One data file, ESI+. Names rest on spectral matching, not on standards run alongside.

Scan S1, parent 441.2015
strong (>30%): 177.055 [C10H9O3+ feruloyl acylium]
medium (5-30%): 145.029 [C9H5O2+] 178.058 265.155 [C14H21N2O3+ from *NCCCCNC(=O)C=Cc1ccc(O)c(OC)c1]
weak (<5%): 72.081 89.107 248.129 [C14H18NO3+ from *CCCCNC(=O)C=Cc1ccc(O)c(OC)c1] 266.159
ID: Putatively Diferuloyl putrescine (C24H28N2O6, [M+H]+): O=C(C=Cc1ccc(O)c(OC)c1)NCCCCNC(=O)C=Cc1ccc(O)c(OC)c1. Retention 226 s.

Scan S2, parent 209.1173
strong (>30%): 84.960 135.080 [C9H11O+ (loss of C3H6O2)] 149.096 [C10H13O+ (loss of C2H4O2)] 163.112 [C11H15O+ (loss of CH2O2)] 181.086 [C10H13O3+ (loss of C2H4)] 209.117 [precursor]
medium (5-30%): 71.050 [C4H7O+] 79.054 [C6H7+] 93.070 [C7H9+] 95.086 [C7H11+] 107.086 [C8H11+] 121.101 [C9H13+ (loss of C3H4O3)] 131.086 [C10H11+ (loss of C2H6O3)] 133.101 [C10H13+ (loss of C2H4O3)] 135.117 [C10H15+ (loss of C2H2O3)] 145.102 [C11H13+ (loss of CH2O2 + H2O)] 149.060 [C9H9O2+ (loss of C3H8O)] 149.132 151.112 [C10H15O+ (loss of C2H2O2)] 165.127 [C11H17O+ (loss of CO2)] 167.145 182.088 191.108
weak (<5%): 69.914 100.122
ID: The ion is C12H17O3+. (p = 0.99). Retention 227 s.

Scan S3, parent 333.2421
strong (>30%): 315.232 [C21H31O2+ (loss of H2O)] 333.243 [precursor]
medium (5-30%): 67.055 [C5H7+] 81.070 [C6H9+] 93.070 [C7H9+] 95.086 [C7H11+] 105.070 [C8H9+] 107.086 [C8H11+] 109.101 [C8H13+] 121.101 [C9H13+] 131.086 [C10H11+] 133.101 [C10H13+] 135.117 [C10H15+] 145.101 [C11H13+] 147.117 [C11H15+] 149.133 [C11H17+] 159.117 [C12H15+] 253.195 [C19H25+ (loss of C2H8O3)] 255.211 [C19H27+ (loss of C2H6O3)] 279.211 [C21H27+ (loss of 3 H2O)] 297.222 [C21H29O+ (loss of 2 H2O)] 315.197
weak (<5%): 79.054 [C6H7+] 91.054 [C7H7+] 119.086 [C9H11+] 123.117 [C9H15+] 137.096 [C9H13O+] 143.086 [C11H11+] 151.112 [C10H15O+] 157.101 [C12H13+] 173.133 [C13H17+] 175.112 [C12H15O+] 177.128 [C12H17O+] 273.223 287.200 [C19H27O2+ (loss of C2H6O)] 297.188
ID: The ion is C21H33O3+. (p = 1.00). Retention 238 s.

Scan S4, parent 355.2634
strong (>30%): 355.263 [precursor]
medium (5-30%): 81.070 [C6H9+] 93.070 [C7H9+] 95.086 [C7H11+] 105.070 [C8H9+] 107.086 [C8H11+] 119.085 [C9H11+] 121.101 [C9H13+] 131.085 [C10H11+] 133.101 [C10H13+] 145.101 [C11H13+] 159.117 [C12H15+] 161.132 [C12H17+] 173.133 [C13H17+] 199.148 [C15H19+] 213.164 [C16H21+]
weak (<5%): 79.054 [C6H7+] 99.044 [C5H7O2+] 101.060 [C5H9O2+] 109.101 [C8H13+] 135.117 [C10H15+] 143.086 [C11H11+] 147.117 [C11H15+] 157.101 [C12H13+] 171.117 [C13H15+] 175.149 181.122 [C11H17O2+] 185.132 [C14H17+] 187.148 [C14H19+] 200.152 215.179 [C16H23+] 227.179 [C17H23+] 241.195 [C18H25+] 261.185 [C17H25O2+ (loss of C7H10)] 319.244 337.252 [C24H33O+ (loss of H2O)]
ID: The ion is C24H35O2+. (p = 1.00). Retention 227 s.

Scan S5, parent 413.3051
strong (>30%): 395.294 [C27H39O2+ (loss of H2O)] 413.305 [precursor]
medium (5-30%): 67.054 [C5H7+] 81.070 [C6H9+] 84.081 105.069 [C8H9+] 107.086 [C8H11+] 109.101 [C8H13+] 119.085 [C9H11+] 145.102 [C11H13+] 209.133 [C16H17+] 251.179 [C19H23+] 377.284 [C27H37O+ (loss of 2 H2O)]
ID: Precursor ion composition C27H41O3+; no structure assigned. Retention 226 s.

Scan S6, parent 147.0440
strong (>30%): 91.054 [C7H7+ (loss of C2O2)] 119.049 [C8H7O+ (loss of CO)] 147.044 [precursor]
medium (5-30%): 105.070 119.086 123.964
weak (<5%): 64.928 65.039 84.081 92.058 105.954 120.052 122.019 124.015 128.951
ID: The ion is C9H7O2+. (p = 1.00). Retention 230 s.

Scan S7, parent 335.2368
strong (>30%): 335.237 [precursor]
medium (5-30%): 81.070 [C6H9+] 93.070 [C7H9+] 95.085 [C7H11+] 157.101 [C12H13+] 159.117 [C12H15+] 209.133 [C16H17+] 213.164 [C16H21+] 223.148 [C17H19+] 227.143 [C16H19O+] 317.227 [C24H29+ (loss of H2O)]
weak (<5%): 67.055 [C5H7+] 91.054 [C7H7+] 105.070 [C8H9+] 107.086 [C8H11+] 109.101 [C8H13+] 119.085 [C9H11+] 121.101 [C9H13+] 131.086 [C10H11+] 133.101 [C10H13+] 145.101 [C11H13+] 169.101 [C13H13+] 171.117 [C13H15+] 183.117 [C14H15+] 187.111 [C13H15O+] 195.117 [C15H15+] 197.132 [C15H17+] 211.148 [C16H19+] 221.133 [C17H17+] 225.163 [C17H21+] 235.148 [C18H19+] 241.158 [C17H21O+ (loss of C7H10)] 261.163 279.175 [C20H23O+ (loss of C4H8)] 307.242 [C23H31+ (loss of CO)] 318.230
ID: Tentative composition C24H31O+. (p = 0.59). Retention 235 s.

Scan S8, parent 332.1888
strong (>30%): 81.070 [C6H9+] 95.086 [C7H11+] 149.132 [C11H17+] 173.133 [C13H17+] 191.143 [C13H19O+] 201.127 [C14H17O+] 219.138 [C14H19O2+] 237.148 [C14H21O3+ (loss of C2H9NOS)] 255.159 [C14H23O4+ (loss of C2H7NS)]
medium (5-30%): 67.054 [C5H7+] 79.054 [C6H7+] 83.086 [C6H11+] 93.070 [C7H9+] 105.070 [C8H9+] 107.049 [C7H7O+] 107.086 [C8H11+] 109.102 [C8H13+] 117.069 [C9H9+] 121.065 [C8H9O+] 123.080 [C8H11O+] 131.086 [C10H11+] 133.065 [C9H9O+] 133.101 [C10H13+] 135.081 [C9H11O+] 137.096 [C9H13O+] 145.032 [C6H9O2S+] 157.101 [C12H13+] 159.117 [C12H15+] 174.136 183.117 [C14H15+] 195.137 209.153 [C13H21O2+] 287.131 [C14H23O4S+ (loss of C2H7N)] 315.162 [C16H27O4S+ (loss of NH3)] 325.010 332.188 [precursor]
ID: The ion is C16H30NO4S+. (p = 0.90). Retention 229 s.

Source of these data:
Sample origin: Rattus
Acquired on: Q Exactive
Preparation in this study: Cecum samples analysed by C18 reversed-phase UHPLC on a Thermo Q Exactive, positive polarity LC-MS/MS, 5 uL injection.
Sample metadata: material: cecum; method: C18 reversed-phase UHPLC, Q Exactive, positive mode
Project: SEED - Rat Cecum
Accession: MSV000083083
